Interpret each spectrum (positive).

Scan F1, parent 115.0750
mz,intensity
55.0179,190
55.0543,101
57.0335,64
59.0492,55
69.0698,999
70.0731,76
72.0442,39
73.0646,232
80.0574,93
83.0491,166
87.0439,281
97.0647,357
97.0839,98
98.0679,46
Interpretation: Likely formula C6H10O2 ([M+H]+, ion C6H11O2+). Confidence 0.98. Eluted at 6.0 min.
Fragment ions: m/z 97.0647 C6H9O+ (loss of H2O); m/z 87.0439 C4H7O2+ (loss of C2H4); m/z 83.0491 C5H7O+ (loss of CH4O); m/z 73.0646 C4H9O+ (loss of C2H2O); m/z 69.0698 C5H9+ (loss of CH2O2); m/z 59.0492 C3H7O+ (loss of C3H4O); m/z 57.0335 C3H5O+ (loss of C3H6O); m/z 55.0543 C4H7+ (loss of C2H4O2); m/z 55.0179 C3H3O+ (loss of C3H8O)
Possible structures for C6H10O2 [M+H]+ (probability): Caprolactone, O=C1CCCCCO1, p=26%; 3-hexenoic acid, CCC=CCC(=O)O, p=9%; 5-Hexanolide, CC1CCCC(=O)O1, p=4%; 4-Methyl-2-pentenoic acid, CC(C)C=CC(=O)O, p=4%; not listed, p=57%

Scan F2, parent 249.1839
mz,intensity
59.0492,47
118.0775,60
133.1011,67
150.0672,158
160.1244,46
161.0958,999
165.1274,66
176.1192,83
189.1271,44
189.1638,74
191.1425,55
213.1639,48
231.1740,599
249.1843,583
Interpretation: Ion formula probably C16H25O2+. Confidence 0.86. Eluted at 5.9 min.
Fragment ions: m/z 249.1843 precursor; m/z 231.1740 C16H23O+ (loss of H2O); m/z 213.1639 C16H21+ (loss of 2 H2O); m/z 191.1425 C13H19O+ (loss of C3H6O); m/z 189.1638 C14H21+ (loss of C2H4O2); m/z 189.1271 C13H17O+ (loss of C3H8O); m/z 165.1274 C11H17O+ (loss of C5H8O); m/z 161.0958 C11H13O+ (loss of C5H12O); m/z 150.0672 C9H10O2+•; m/z 133.1011 C10H13+; m/z 59.0492 C3H7O+

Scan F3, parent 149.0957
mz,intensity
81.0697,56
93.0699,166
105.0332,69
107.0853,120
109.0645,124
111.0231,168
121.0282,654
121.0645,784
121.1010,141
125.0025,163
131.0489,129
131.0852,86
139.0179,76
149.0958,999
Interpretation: Ion formula C10H13O+; adduct and structure open. Confidence 1.00. Eluted at 6.0 min.
Fragment ions: m/z 149.0958 precursor; m/z 131.0852 C10H11+ (loss of H2O); m/z 121.1010 C9H13+ (loss of CO); m/z 121.0645 C8H9O+ (loss of C2H4); m/z 109.0645 C7H9O+ (loss of C3H4); m/z 107.0853 C8H11+ (loss of C2H2O); m/z 105.0332 C7H5O+ (loss of C3H8); m/z 93.0699 C7H9+ (loss of C3H4O); m/z 81.0697 C6H9+ (loss of C4H4O)

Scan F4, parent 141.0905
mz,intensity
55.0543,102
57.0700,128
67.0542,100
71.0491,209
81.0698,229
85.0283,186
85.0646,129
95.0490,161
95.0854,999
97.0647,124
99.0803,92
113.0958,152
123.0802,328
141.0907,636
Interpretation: Ion formula C8H13O2+; adduct and structure open. Confidence 0.98. Eluted at 6.0 min.
Fragment ions: m/z 141.0907 precursor; m/z 123.0802 C8H11O+ (loss of H2O); m/z 113.0958 C7H13O+ (loss of CO); m/z 99.0803 C6H11O+ (loss of C2H2O); m/z 97.0647 C6H9O+ (loss of C2H4O); m/z 95.0854 C7H11+ (loss of CH2O2); m/z 95.0490 C6H7O+ (loss of C2H6O); m/z 85.0646 C5H9O+ (loss of C3H4O); m/z 85.0283 C4H5O2+ (loss of C4H8); m/z 81.0698 C6H9+ (loss of C2H4O2); m/z 71.0491 C4H7O+ (loss of C4H6O); m/z 67.0542 C5H7+ (loss of C3H6O2); m/z 57.0700 C4H9+ (loss of C4H4O2); m/z 55.0543 C4H7+ (loss of C4H6O2)
Possible structures (probability): 2-methylhept-2-enedial, CC(C=O)=CCCCC=O as [M+H]+, p=9%; 2-butylbut-2-enedial, CCCCC(C=O)=CC=O as [M+H]+, p=5%; 2-pentylidenepropanedial, CCCCC=C(C=O)C=O as [M+H]+, p=4%; 4-oxo-oct-2-enal, CCCCC(=O)C=CC=O as [M+H]+, p=3%; 4-keto-n-caprylic acid, CCCCC(=O)CCC(=O)O as [M+H-H2O]+, p=3%; not listed, p=76%

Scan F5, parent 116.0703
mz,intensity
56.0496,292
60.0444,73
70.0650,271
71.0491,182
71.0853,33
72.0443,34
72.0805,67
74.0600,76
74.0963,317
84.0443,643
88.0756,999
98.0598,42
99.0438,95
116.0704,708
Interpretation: Likely formula C5H9NO2 ([M+H]+, ion C5H10NO2+). Confidence 0.91. Eluted at 6.1 min.
Fragment ions: m/z 116.0704 precursor; m/z 99.0438 C5H7O2+ (loss of NH3); m/z 98.0598 C5H8NO+ (loss of H2O); m/z 88.0756 C4H10NO+ (loss of CO); m/z 84.0443 C4H6NO+ (loss of CH4O); m/z 74.0600 C3H8NO+ (loss of C2H2O); m/z 72.0805 C4H10N+ (loss of CO2); m/z 71.0491 C4H7O+ (loss of CH3NO); m/z 70.0650 C4H8N+ (loss of CH2O2); m/z 60.0444 C2H6NO+ (loss of C3H4O); m/z 56.0496 C3H6N+ (loss of C2H4O2)

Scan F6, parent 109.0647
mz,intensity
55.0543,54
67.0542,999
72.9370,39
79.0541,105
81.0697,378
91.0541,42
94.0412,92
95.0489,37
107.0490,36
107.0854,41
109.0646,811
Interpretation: Ion formula C7H9O+; adduct and structure open. Confidence 1.00. Eluted at 5.9 min.
Fragment ions: m/z 109.0646 precursor; m/z 91.0541 C7H7+ (loss of H2O); m/z 81.0697 C6H9+ (loss of CO); m/z 79.0541 C6H7+ (loss of CH2O); m/z 67.0542 C5H7+ (loss of C2H2O); m/z 55.0543 C4H7+ (loss of C3H2O)

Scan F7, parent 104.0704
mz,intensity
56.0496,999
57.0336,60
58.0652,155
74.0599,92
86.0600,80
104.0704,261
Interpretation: Ion formula C4H10NO2+; adduct and structure open. Confidence 1.00. Eluted at 6.2 min.
Fragment ions: m/z 104.0704 precursor; m/z 86.0600 C4H8NO+ (loss of H2O); m/z 74.0599 C3H8NO+ (loss of CH2O); m/z 58.0652 C3H8N+ (loss of CH2O2); m/z 57.0336 C3H5O+ (loss of CH5NO); m/z 56.0496 C3H6N+ (loss of CH4O2)

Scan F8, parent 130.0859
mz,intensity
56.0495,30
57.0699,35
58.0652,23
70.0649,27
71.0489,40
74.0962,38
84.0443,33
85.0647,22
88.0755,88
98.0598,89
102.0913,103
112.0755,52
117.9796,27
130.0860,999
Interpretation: Ion formula C6H12NO2+; adduct and structure open. Confidence 1.00. Eluted at 6.1 min.
Fragment ions: m/z 130.0860 precursor; m/z 112.0755 C6H10NO+ (loss of H2O); m/z 102.0913 C5H12NO+ (loss of CO); m/z 98.0598 C5H8NO+ (loss of CH4O); m/z 88.0755 C4H10NO+ (loss of C2H2O); m/z 85.0647 C5H9O+ (loss of CH3NO); m/z 84.0443 C4H6NO+ (loss of C2H6O); m/z 74.0962 C4H12N+ (loss of C2O2); m/z 71.0489 C4H7O+ (loss of C2H5NO); m/z 70.0649 C4H8N+ (loss of C2H4O2); m/z 58.0652 C3H8N+ (loss of C3H4O2); m/z 57.0699 C4H9+ (loss of C2H3NO2); m/z 56.0495 C3H6N+ (loss of C3H6O2)

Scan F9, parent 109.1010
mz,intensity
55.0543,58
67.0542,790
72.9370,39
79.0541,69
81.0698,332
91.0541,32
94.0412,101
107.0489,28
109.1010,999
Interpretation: Ion formula C8H13+; adduct and structure open. Confidence 1.00. Eluted at 6.0 min.
Fragment ions: m/z 109.1010 precursor; m/z 81.0698 C6H9+ (loss of C2H4); m/z 79.0541 C6H7+ (loss of C2H6); m/z 67.0542 C5H7+ (loss of C3H6); m/z 55.0543 C4H7+ (loss of C4H6)

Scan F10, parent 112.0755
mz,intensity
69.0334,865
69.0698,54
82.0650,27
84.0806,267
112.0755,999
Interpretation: Ion formula C6H10NO+; adduct and structure open. Class: Pyrrolidines. Confidence 1.00. Eluted at 6.0 min.
Fragment ions: m/z 112.0755 precursor; m/z 84.0806 C5H10N+ (loss of CO); m/z 69.0698 C5H9+ (loss of HNCO); m/z 69.0334 C4H5O+ (loss of C2H5N)

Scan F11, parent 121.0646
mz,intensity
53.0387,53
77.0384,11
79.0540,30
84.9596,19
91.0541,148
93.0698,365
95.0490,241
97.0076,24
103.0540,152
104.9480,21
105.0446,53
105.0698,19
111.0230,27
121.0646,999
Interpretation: Ion formula C8H9O+; adduct and structure open. Confidence 1.00. Eluted at 6.2 min.
Fragment ions: m/z 121.0646 precursor; m/z 103.0540 C8H7+ (loss of H2O); m/z 95.0490 C6H7O+ (loss of C2H2); m/z 93.0698 C7H9+ (loss of CO); m/z 91.0541 C7H7+ (loss of CH2O); m/z 79.0540 C6H7+ (loss of C2H2O); m/z 53.0387 C4H5+ (loss of C4H4O)

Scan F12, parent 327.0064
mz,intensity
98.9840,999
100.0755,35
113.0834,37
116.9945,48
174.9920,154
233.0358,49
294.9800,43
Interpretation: No annotation. Eluted at 6.0 min.

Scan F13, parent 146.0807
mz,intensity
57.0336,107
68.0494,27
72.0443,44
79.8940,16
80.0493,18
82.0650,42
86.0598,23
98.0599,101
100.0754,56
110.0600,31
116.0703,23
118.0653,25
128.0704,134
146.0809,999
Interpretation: Ion formula C6H12NO3+; adduct and structure open. Confidence 1.00. Eluted at 6.2 min.
Fragment ions: m/z 146.0809 precursor; m/z 128.0704 C6H10NO2+ (loss of H2O); m/z 116.0703 C5H10NO2+ (loss of CH2O); m/z 110.0600 C6H8NO+ (loss of 2 H2O); m/z 100.0754 C5H10NO+ (loss of CH2O2); m/z 98.0599 C5H8NO+ (loss of CH4O2); m/z 86.0598 C4H8NO+ (loss of C2H4O2); m/z 82.0650 C5H8N+ (loss of CH2O2 + H2O); m/z 80.0493 C5H6N+ (loss of CH6O3); m/z 72.0443 C3H6NO+ (loss of C3H6O2); m/z 68.0494 C4H6N+ (loss of C2H6O3); m/z 57.0336 C3H5O+ (loss of C3H7NO2)

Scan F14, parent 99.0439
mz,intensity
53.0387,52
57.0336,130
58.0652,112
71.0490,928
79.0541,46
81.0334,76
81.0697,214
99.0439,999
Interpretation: Ion formula C5H7O2+; adduct and structure open. Confidence 1.00. Eluted at 6.0 min.
Fragment ions: m/z 99.0439 precursor; m/z 81.0334 C5H5O+ (loss of H2O); m/z 71.0490 C4H7O+ (loss of CO); m/z 57.0336 C3H5O+ (loss of C2H2O); m/z 53.0387 C4H5+ (loss of CH2O2)
Possible structures (probability): Levulinic acid, CC(=O)CCC(=O)O as [M+H-H2O]+, p=30%; 2-methylbut-2-enedial, CC(C=O)=CC=O as [M+H]+, p=5%; alpha-Angelica lactone, CC1=CCC(=O)O1 as [M+H]+, p=3%; not listed, p=62%

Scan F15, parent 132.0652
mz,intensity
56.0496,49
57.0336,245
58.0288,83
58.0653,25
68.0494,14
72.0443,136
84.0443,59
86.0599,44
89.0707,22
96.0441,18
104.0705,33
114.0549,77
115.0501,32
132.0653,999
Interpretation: Likely formula C5H9NO3 ([M+H]+, ion C5H10NO3+). Confidence 0.73. Eluted at 6.1 min.
Fragment ions: m/z 132.0653 precursor; m/z 114.0549 C5H8NO2+ (loss of H2O); m/z 104.0705 C4H10NO2+ (loss of CO); m/z 96.0441 C5H6NO+ (loss of 2 H2O); m/z 86.0599 C4H8NO+ (loss of CH2O2); m/z 84.0443 C4H6NO+ (loss of CH4O2); m/z 72.0443 C3H6NO+ (loss of C2H4O2); m/z 68.0494 C4H6N+ (loss of CH2O2 + H2O); m/z 58.0653 C3H8N+ (loss of C2H2O3); m/z 58.0288 C2H4NO+ (loss of C3H6O2); m/z 57.0336 C3H5O+ (loss of C2H5NO2); m/z 56.0496 C3H6N+ (loss of C2H4O3)
Possible structures for C5H9NO3 [M+H]+ (probability): [2-(hydroxymethyl)-4,5-dihydro-1,3-oxazol-4-yl]methanol, OCC1=NC(CO)CO1, p=6%; [4-(hydroxymethyl)-5H-1,3-oxazol-4-yl]methanol, OCC1(CO)COC=N1, p=6%; not listed, p=88%

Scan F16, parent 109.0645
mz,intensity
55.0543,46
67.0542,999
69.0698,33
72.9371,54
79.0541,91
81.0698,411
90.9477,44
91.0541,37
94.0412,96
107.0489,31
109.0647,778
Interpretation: Ion formula C7H9O+; adduct and structure open. Confidence 1.00. Eluted at 6.1 min.
Fragment ions: m/z 109.0647 precursor; m/z 81.0698 C6H9+ (loss of CO); m/z 79.0541 C6H7+ (loss of CH2O); m/z 67.0542 C5H7+ (loss of C2H2O); m/z 55.0543 C4H7+ (loss of C3H2O)

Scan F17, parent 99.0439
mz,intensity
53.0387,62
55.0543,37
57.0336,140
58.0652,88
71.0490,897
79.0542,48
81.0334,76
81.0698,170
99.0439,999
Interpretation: Ion formula C5H7O2+; adduct and structure open. Confidence 1.00. Eluted at 6.1 min.
Fragment ions: m/z 99.0439 precursor; m/z 81.0334 C5H5O+ (loss of H2O); m/z 71.0490 C4H7O+ (loss of CO); m/z 57.0336 C3H5O+ (loss of C2H2O); m/z 55.0543 C4H7+ (loss of CO2); m/z 53.0387 C4H5+ (loss of CH2O2)

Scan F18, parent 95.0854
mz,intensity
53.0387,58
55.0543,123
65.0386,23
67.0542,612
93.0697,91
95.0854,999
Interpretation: Ion formula C7H11+; adduct and structure open. Confidence 1.00. Eluted at 6.2 min.
Fragment ions: m/z 95.0854 precursor; m/z 67.0542 C5H7+ (loss of C2H4); m/z 55.0543 C4H7+ (loss of C3H4); m/z 53.0387 C4H5+ (loss of C3H6)

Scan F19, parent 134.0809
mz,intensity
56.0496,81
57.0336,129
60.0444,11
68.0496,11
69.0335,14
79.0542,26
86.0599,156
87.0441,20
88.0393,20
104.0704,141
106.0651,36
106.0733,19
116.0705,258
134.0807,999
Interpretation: No annotation. Eluted at 5.9 min.

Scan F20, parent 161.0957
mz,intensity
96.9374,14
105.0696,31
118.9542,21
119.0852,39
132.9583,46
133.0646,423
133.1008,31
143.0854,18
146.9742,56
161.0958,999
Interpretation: Ion formula C11H13O+; adduct and structure open. Confidence 1.00. Eluted at 5.9 min.
Fragment ions: m/z 161.0958 precursor; m/z 143.0854 C11H11+ (loss of H2O); m/z 133.1008 C10H13+ (loss of CO); m/z 133.0646 C9H9O+ (loss of C2H4); m/z 119.0852 C9H11+ (loss of C2H2O); m/z 105.0696 C8H9+ (loss of C3H4O)

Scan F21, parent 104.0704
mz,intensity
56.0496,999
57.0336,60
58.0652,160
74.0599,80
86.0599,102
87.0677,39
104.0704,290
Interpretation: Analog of threonine (CC(O)C(N)C(=O)O); mass difference -15.9949, -O. 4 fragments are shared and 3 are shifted. Likely C4H9NO2, observed as [M+H]+. Most simply one oxygen fewer (a deoxy form), position undetermined. The formula is firmer than the structure. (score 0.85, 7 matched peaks). Eluted at 6.0 min.
Fragment ions: m/z 104.0704 precursor; m/z 86.0599 C4H8NO+ (loss of H2O); m/z 74.0599 C3H8NO+ (loss of CH2O); m/z 58.0652 C3H8N+ (loss of CH2O2); m/z 57.0336 C3H5O+ (loss of CH5NO); m/z 56.0496 C3H6N+ (loss of CH4O2)

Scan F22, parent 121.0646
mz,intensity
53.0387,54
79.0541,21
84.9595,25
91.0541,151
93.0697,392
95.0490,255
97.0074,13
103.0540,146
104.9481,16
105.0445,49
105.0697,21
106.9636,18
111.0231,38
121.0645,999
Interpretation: Ion formula C8H9O+; adduct and structure open. Confidence 1.00. Eluted at 6.0 min.
Fragment ions: m/z 121.0645 precursor; m/z 103.0540 C8H7+ (loss of H2O); m/z 95.0490 C6H7O+ (loss of C2H2); m/z 93.0697 C7H9+ (loss of CO); m/z 91.0541 C7H7+ (loss of CH2O); m/z 79.0541 C6H7+ (loss of C2H2O); m/z 53.0387 C4H5+ (loss of C4H4O)

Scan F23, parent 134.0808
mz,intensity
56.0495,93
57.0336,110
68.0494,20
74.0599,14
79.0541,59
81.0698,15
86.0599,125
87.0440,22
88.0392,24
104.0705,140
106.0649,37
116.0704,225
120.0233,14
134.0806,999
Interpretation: No annotation. Eluted at 6.1 min.

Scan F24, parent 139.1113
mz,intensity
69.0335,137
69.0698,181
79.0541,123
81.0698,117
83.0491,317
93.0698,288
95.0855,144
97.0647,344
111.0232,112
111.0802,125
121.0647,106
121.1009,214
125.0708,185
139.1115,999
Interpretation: Ion formula C9H15O+; adduct and structure open. Confidence 0.99. Eluted at 5.9 min.
Fragment ions: m/z 139.1115 precursor; m/z 121.1009 C9H13+ (loss of H2O); m/z 111.0802 C7H11O+ (loss of C2H4); m/z 97.0647 C6H9O+ (loss of C3H6); m/z 95.0855 C7H11+ (loss of C2H4O); m/z 93.0698 C7H9+ (loss of C2H6O); m/z 83.0491 C5H7O+ (loss of C4H8); m/z 81.0698 C6H9+ (loss of C3H6O); m/z 79.0541 C6H7+ (loss of C3H8O); m/z 69.0698 C5H9+ (loss of C4H6O); m/z 69.0335 C4H5O+ (loss of C5H10)

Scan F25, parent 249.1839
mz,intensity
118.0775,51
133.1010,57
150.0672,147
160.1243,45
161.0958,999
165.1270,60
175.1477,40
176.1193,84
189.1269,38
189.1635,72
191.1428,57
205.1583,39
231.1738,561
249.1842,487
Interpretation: Ion formula probably C16H25O2+. Confidence 0.86. Eluted at 6.1 min.
Fragment ions: m/z 249.1842 precursor; m/z 231.1738 C16H23O+ (loss of H2O); m/z 191.1428 C13H19O+ (loss of C3H6O); m/z 189.1635 C14H21+ (loss of C2H4O2); m/z 175.1477 C13H19+ (loss of C3H6O2); m/z 165.1270 C11H17O+ (loss of C5H8O); m/z 161.0958 C11H13O+ (loss of C5H12O); m/z 150.0672 C9H10O2+•; m/z 133.1010 C10H13+

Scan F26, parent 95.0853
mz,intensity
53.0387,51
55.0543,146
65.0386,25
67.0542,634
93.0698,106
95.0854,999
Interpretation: Ion formula C7H11+; adduct and structure open. Confidence 1.00. Eluted at 6.0 min.
Fragment ions: m/z 95.0854 precursor; m/z 67.0542 C5H7+ (loss of C2H4); m/z 55.0543 C4H7+ (loss of C3H4); m/z 53.0387 C4H5+ (loss of C3H6)

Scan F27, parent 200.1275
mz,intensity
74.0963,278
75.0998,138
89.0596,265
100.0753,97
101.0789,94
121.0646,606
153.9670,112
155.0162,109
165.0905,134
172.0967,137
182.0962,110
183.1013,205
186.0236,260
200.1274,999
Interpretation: Ion formula C10H18NO3+; adduct and structure open. Class: Phenol ethers. Confidence 0.99. Eluted at 6.0 min.
Fragment ions: m/z 200.1274 precursor; m/z 183.1013 C10H15O3+ (loss of NH3); m/z 172.0967 C8H14NO3+ (loss of C2H4); m/z 165.0905 C10H13O2+ (loss of H2O + NH3); m/z 121.0646 C8H9O+ (loss of C2H9NO2); m/z 89.0596 C4H9O2+

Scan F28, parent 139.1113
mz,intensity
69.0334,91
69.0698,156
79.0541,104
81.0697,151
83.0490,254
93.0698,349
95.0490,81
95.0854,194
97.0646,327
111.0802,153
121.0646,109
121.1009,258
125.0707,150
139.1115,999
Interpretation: Ion formula C9H15O+; adduct and structure open. Confidence 0.99. Eluted at 6.1 min.
Fragment ions: m/z 139.1115 precursor; m/z 121.1009 C9H13+ (loss of H2O); m/z 111.0802 C7H11O+ (loss of C2H4); m/z 97.0646 C6H9O+ (loss of C3H6); m/z 95.0854 C7H11+ (loss of C2H4O); m/z 95.0490 C6H7O+ (loss of C3H8); m/z 93.0698 C7H9+ (loss of C2H6O); m/z 83.0490 C5H7O+ (loss of C4H8); m/z 81.0697 C6H9+ (loss of C3H6O); m/z 79.0541 C6H7+ (loss of C3H8O); m/z 69.0698 C5H9+ (loss of C4H6O); m/z 69.0334 C4H5O+ (loss of C5H10)

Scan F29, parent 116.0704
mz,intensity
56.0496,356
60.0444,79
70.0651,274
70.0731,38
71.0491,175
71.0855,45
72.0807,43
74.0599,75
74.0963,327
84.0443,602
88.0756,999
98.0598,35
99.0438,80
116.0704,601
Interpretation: Ion formula C5H10NO2+; adduct and structure open. Confidence 1.00. Eluted at 5.9 min.
Fragment ions: m/z 116.0704 precursor; m/z 99.0438 C5H7O2+ (loss of NH3); m/z 88.0756 C4H10NO+ (loss of CO); m/z 84.0443 C4H6NO+ (loss of CH4O); m/z 74.0599 C3H8NO+ (loss of C2H2O); m/z 72.0807 C4H10N+ (loss of CO2); m/z 71.0491 C4H7O+ (loss of CH3NO); m/z 70.0651 C4H8N+ (loss of CH2O2); m/z 60.0444 C2H6NO+ (loss of C3H4O); m/z 56.0496 C3H6N+ (loss of C2H4O2)

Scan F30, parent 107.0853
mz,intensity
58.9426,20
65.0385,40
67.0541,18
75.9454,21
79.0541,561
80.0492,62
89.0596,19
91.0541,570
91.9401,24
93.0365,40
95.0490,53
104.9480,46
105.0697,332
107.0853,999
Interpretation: Ion formula C8H11+; adduct and structure open. Confidence 1.00. Eluted at 6.1 min.
Fragment ions: m/z 107.0853 precursor; m/z 91.0541 C7H7+ (loss of CH4); m/z 79.0541 C6H7+ (loss of C2H4); m/z 65.0385 C5H5+ (loss of C3H6)
Possible structures for C8H12O [M+H-H2O]+ (probability): 2,5-dimethylcyclohexa-2,4-dien-1-ol, CC1=CC=C(C)C(O)C1, p=7%; 1,5-dimethylcyclohexa-2,4-dien-1-ol, CC1=CC=CC(C)(O)C1, p=6%; 1,4-dimethylcyclohexa-2,4-dien-1-ol, CC1=CCC(C)(O)C=C1, p=5%; not listed, p=82%

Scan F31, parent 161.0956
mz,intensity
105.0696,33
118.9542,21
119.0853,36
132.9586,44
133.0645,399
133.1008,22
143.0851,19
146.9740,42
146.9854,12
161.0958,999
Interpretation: Ion formula C11H13O+; adduct and structure open. Confidence 1.00. Eluted at 6.1 min.
Fragment ions: m/z 161.0958 precursor; m/z 143.0851 C11H11+ (loss of H2O); m/z 133.1008 C10H13+ (loss of CO); m/z 133.0645 C9H9O+ (loss of C2H4); m/z 119.0853 C9H11+ (loss of C2H2O); m/z 105.0696 C8H9+ (loss of C3H4O)

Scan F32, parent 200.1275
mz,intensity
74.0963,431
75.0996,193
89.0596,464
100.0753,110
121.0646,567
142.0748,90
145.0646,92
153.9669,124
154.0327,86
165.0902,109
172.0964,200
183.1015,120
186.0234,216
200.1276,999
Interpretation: Ion formula C10H18NO3+; adduct and structure open. Class: Phenol ethers. Confidence 0.99. Eluted at 6.2 min.
Fragment ions: m/z 200.1276 precursor; m/z 183.1015 C10H15O3+ (loss of NH3); m/z 172.0964 C8H14NO3+ (loss of C2H4); m/z 165.0902 C10H13O2+ (loss of H2O + NH3); m/z 121.0646 C8H9O+ (loss of C2H9NO2); m/z 89.0596 C4H9O2+

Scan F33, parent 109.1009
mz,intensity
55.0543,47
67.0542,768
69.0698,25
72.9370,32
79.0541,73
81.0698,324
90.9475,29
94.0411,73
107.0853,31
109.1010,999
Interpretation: Ion formula C8H13+; adduct and structure open. Confidence 1.00. Eluted at 6.2 min.
Fragment ions: m/z 109.1010 precursor; m/z 81.0698 C6H9+ (loss of C2H4); m/z 79.0541 C6H7+ (loss of C2H6); m/z 67.0542 C5H7+ (loss of C3H6); m/z 55.0543 C4H7+ (loss of C4H6)

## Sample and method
Mass spectrometer: Q Exactive HF
Run details: setting: river, Luxembourg monitoring; extract: solid-phase extraction (HLB disk), acetonitrile/water 10:90; method: LC-HRMS Q Exactive HF, positive mode; material: river surface water
Project: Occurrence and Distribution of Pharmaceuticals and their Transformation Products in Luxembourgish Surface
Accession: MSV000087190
